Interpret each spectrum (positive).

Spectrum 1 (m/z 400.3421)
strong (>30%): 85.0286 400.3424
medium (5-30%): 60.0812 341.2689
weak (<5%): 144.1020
Composition C23H46NO4+; not identified further. Class: Fatty Acyls. (p = 1.00). Elutes at 6.7 min.
Assigned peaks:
- 60.0812 C3H10N+
- 85.0286 C4H5O2+
- 341.2689 C20H37O4+
- 400.3424 C23H46NO4+ (precursor)

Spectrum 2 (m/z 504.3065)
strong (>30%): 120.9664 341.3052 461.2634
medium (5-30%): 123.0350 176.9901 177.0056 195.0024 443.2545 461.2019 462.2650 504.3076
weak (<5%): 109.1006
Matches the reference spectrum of LPE 18:0: C23H48NO7P, ion [M+Na]+. The spectrum gives chain length, not branching or attachment site. Belongs to lysophosphatidylethanolamine. Elutes at 6.8 min.
Assigned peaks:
- 195.0024 C3H9NaO6P+
- 341.3052 C21H41O3+
- 443.2545 C21H41NaO6P+
- 461.2634 C21H43NaO7P+
- 504.3076 C23H48NNaO7P+ (precursor)

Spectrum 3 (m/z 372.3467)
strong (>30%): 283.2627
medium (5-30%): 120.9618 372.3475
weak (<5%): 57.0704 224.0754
Composition C22H46NO3+; not identified further. (p = 0.96). Elutes at 6.9 min.
Assigned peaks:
- 57.0704 C4H9+
- 283.2627 C18H35O2+
- 372.3475 C22H46NO3+ (precursor)

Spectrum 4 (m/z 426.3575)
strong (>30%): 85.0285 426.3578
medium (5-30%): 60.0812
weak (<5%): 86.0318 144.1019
Composition C25H48NO4+; not identified further. Class: Fatty Acyls. (p = 1.00). Elutes at 6.9 min.
Assigned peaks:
- 60.0812 C3H10N+
- 85.0285 C4H5O2+
- 426.3578 C25H48NO4+ (precursor)

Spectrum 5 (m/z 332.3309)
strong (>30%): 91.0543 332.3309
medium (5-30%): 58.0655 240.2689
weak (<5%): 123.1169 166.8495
Composition C23H42N+; not identified further. Class: Benzene and substituted derivatives. (p = 1.00). Elutes at 6.9 min.
Assigned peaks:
- 58.0655 C3H8N+
- 91.0543 C7H7+
- 123.1169 C9H15+
- 240.2689 C16H34N+
- 332.3309 C23H42N+ (precursor)

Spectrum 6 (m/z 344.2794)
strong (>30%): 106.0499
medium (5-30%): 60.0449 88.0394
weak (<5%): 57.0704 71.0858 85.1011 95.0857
[M+H]+, C19H37NO4, CCCCCCCCCCCCCCCC(=O)NC(CO)C(=O)O, Ser-C16:0 [level 2] Branching and double-bond position are not determined by this spectrum. Elutes at 6.9 min.
Assigned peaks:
- 57.0704 C4H9+
- 60.0449 C2H6NO+
- 71.0858 C5H11+
- 85.1011 C6H13+
- 88.0394 C3H6NO2+
- 95.0857 C7H11+
- 106.0499 C3H8NO3+

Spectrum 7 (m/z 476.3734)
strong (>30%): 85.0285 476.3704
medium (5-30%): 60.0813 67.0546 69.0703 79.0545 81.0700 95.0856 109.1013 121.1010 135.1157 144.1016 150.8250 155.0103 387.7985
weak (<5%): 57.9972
Level 3: related to CAR 20:4, with +C2H4 (+28.0313 Da). So [M+H]+ of C29H49NO4. Suggests C2H4 more (chain two carbons longer, or two methyls). The scaffold is a hypothesis. Elutes at 6.9 min.
Assigned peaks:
- 60.0813 C3H10N+
- 67.0546 C5H7+
- 69.0703 C5H9+
- 79.0545 C6H7+
- 81.0700 C6H9+
- 85.0285 C4H5O2+
- 95.0856 C7H11+
- 109.1013 C8H13+
- 121.1010 C9H13+
- 144.1016 C7H14NO2+
- 476.3704 C29H50NO4+ (precursor)

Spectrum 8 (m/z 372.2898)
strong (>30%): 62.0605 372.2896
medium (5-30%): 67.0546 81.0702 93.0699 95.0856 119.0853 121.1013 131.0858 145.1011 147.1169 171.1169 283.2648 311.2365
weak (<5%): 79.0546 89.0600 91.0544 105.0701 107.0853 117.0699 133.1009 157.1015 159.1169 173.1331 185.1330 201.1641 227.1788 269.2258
N-acylethanolamine; NAE 22:6; C24H37NO2; [M+H]+. Double-bond position and branching are not determined. Elutes at 7.0 min.
Assigned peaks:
- 62.0605 C2H8NO+
- 67.0546 C5H7+
- 81.0702 C6H9+
- 91.0544 C7H7+
- 93.0699 C7H9+
- 95.0856 C7H11+
- 107.0853 C8H11+
- 117.0699 C9H9+
- 119.0853 C9H11+
- 121.1013 C9H13+
- 131.0858 C10H11+
- 133.1009 C10H13+
- 145.1011 C11H13+
- 147.1169 C11H15+
- 157.1015 C12H13+
- 171.1169 C13H15+
- 173.1331 C13H17+
- 201.1641 C15H21+
- 227.1788 C17H23+
- 311.2365 C22H31O+
- 372.2896 C24H38NO2+ (precursor)

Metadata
Organism or sample type: Mus musculus
Acquired on: Q Exactive
Preparation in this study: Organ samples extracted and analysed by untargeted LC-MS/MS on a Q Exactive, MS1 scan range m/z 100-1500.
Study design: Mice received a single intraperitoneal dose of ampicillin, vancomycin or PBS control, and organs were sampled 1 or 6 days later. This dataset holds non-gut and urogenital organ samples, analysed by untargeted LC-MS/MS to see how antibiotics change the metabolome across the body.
This injection: sex: female; material: brain
Title: ABX 3D Mouse Plates 22-28
Tags: 3DMouse
